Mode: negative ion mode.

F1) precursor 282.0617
[282.062, 1000] (C12H12NO7- precursor)
[132.030, 803] (C4H6NO4-)
[166.051, 748] (C8H8NO3-)
[123.045, 609] (C7H7O2-)
[115.003, 528] (C4H3O4-)
[167.035, 482] (C8H7O4-)
[114.019, 401] (C4H4NO3-)
[71.014, 320] (C3H3O2-)
[108.022, 296] (C6H4O2-•)
[88.040, 276] (C3H6NO2-)
[220.061, 172] (C11H10NO4- (loss of CH2O3))
[238.072, 153] (C11H12NO5- (loss of CO2))
[151.027, 110] (C7H5NO3-•)
[178.051, 89] (C9H8NO3-)
Interpretation: Likely formula C12H13NO7 ([M-H]-, ion C12H12NO7-). Class: Carboxylic acids and derivatives. CE 27.5.
Structure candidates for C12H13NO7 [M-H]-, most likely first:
- COc1cc(C(=O)NC(CC(=O)O)C(=O)O)ccc1O (in silico), p=6%
- 2-[(2-hydroxy-4-methoxybenzoyl)amino]butanedioic acid, COc1ccc(C(=O)NC(CC(=O)O)C(=O)O)c(O)c1, p=4%
- COc1cc(O)ccc1C(=O)NC(CC(=O)O)C(=O)O (in silico), p=3%
- something else, p=87%

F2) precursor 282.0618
[282.062, 1000] (C12H12NO7- precursor)
[166.051, 906] (C8H8NO3-)
[132.030, 794] (C4H6NO4-)
[123.045, 683] (C7H7O2-)
[115.003, 641] (C4H3O4-)
[167.035, 462] (C8H7O4-)
[114.020, 424] (C4H4NO3-)
[71.014, 352] (C3H3O2-)
[108.021, 327] (C6H4O2-•)
[88.040, 314] (C3H6NO2-)
[220.062, 189] (C11H10NO4- (loss of CH2O3))
[238.072, 130] (C11H12NO5- (loss of CO2))
[151.028, 67]
[178.051, 52] (C9H8NO3-)
Interpretation: Likely formula C12H13NO7 ([M-H]-, ion C12H12NO7-). CE 27.5.
Structure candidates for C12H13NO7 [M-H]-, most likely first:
- COc1cc(C(=O)NC(CC(=O)O)C(=O)O)ccc1O (in silico), p=6%
- 2-[(2-hydroxy-4-methoxybenzoyl)amino]butanedioic acid, COc1ccc(C(=O)NC(CC(=O)O)C(=O)O)c(O)c1, p=4%
- COc1cc(O)ccc1C(=O)NC(CC(=O)O)C(=O)O (in silico), p=3%
- something else, p=87%

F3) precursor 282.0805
[118.033, 1000] (C4H8NOS-)
[58.030, 959] (C2H4NO-)
[119.050, 569] (C8H7O-)
[163.040, 138] (C9H7O3-)
Interpretation: Formula C13H17NO4S ([M-H]-), rings plus double bonds: 6. No structure assigned. CE 27.5.

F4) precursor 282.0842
[150.042, 1000] (C5H4N5O- from *n1cnc2c(=O)nc(N)[nH]c21)
[282.085, 247] (C10H12N5O5- precursor)
[133.016, 150]
Interpretation: Guanosine, C10H13N5O5, [M-H]-, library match (level 2). SMILES Nc1nc(=O)c2ncn(C3OC(CO)C(O)C3O)c2[nH]1. CE 27.5.

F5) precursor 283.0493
[102.986, 1000] (C3H3O2S-)
[283.050, 265] (C9H15O8S- precursor)
[58.996, 177] (C2H3S-)
[71.014, 113] (C3H3O2-)
[87.009, 111] (C3H3O3-)
[59.014, 100] (C2H3O2-)
[101.024, 76] (C4H5O3-)
[113.024, 73] (C5H5O3-)
[89.024, 63] (C3H5O3-)
[249.061, 48] (C9H13O8- (loss of H2S))
[161.046, 46] (C6H9O5-)
[85.029, 40] (C4H5O2-)
Interpretation: Likely formula C9H16O8S ([M-H]-, ion C9H15O8S-). CE 27.5.
Structure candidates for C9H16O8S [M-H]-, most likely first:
- O=C(O)C(CS)OC1OC(CO)C(O)C(O)C1O (in silico), p=19%
- O=C(O)C1(S)CC(O)C(O)C(C(O)C(O)CO)O1, p=4%
- something else, p=77%

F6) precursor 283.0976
[283.097, 1000] (C17H15O4- precursor)
[93.034, 690] (C6H5O-)
[223.076, 521] (C15H11O2- (loss of C2H4O2))
[239.108, 388] (C16H15O2- (loss of CO2))
[59.014, 168] (C2H3O2-)
[211.077, 167] (C14H11O2- (loss of C3H4O2))
[265.087, 159] (C17H13O3- (loss of H2O))
[133.066, 141] (C9H9O-)
[145.066, 106] (C10H9O-)
[210.069, 61]
[224.084, 29]
Interpretation: The ion is C17H15O4-. CE 27.5.

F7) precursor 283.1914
[265.181, 1000] (C16H25O3- (loss of H2O))
[283.192, 957] (C16H27O4- precursor)
[221.191, 111] (C15H25O- (loss of CH2O3))
Interpretation: The ion is C16H27O4-. CE 27.5.

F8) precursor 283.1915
[283.192, 1000] (C16H27O4- precursor)
[99.081, 527] (C6H11O-)
[237.187, 99] (C15H25O2- (loss of CH2O2))
[265.181, 44] (C16H25O3- (loss of H2O))
[211.207, 38] (C14H27O- (loss of C2O3))
[167.107, 27] (C10H15O2-)
Interpretation: The ion is C16H27O4-. CE 27.5.

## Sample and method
Source given for the study: Selaginella moellendorffii
MS platform: Q Exactive
Title: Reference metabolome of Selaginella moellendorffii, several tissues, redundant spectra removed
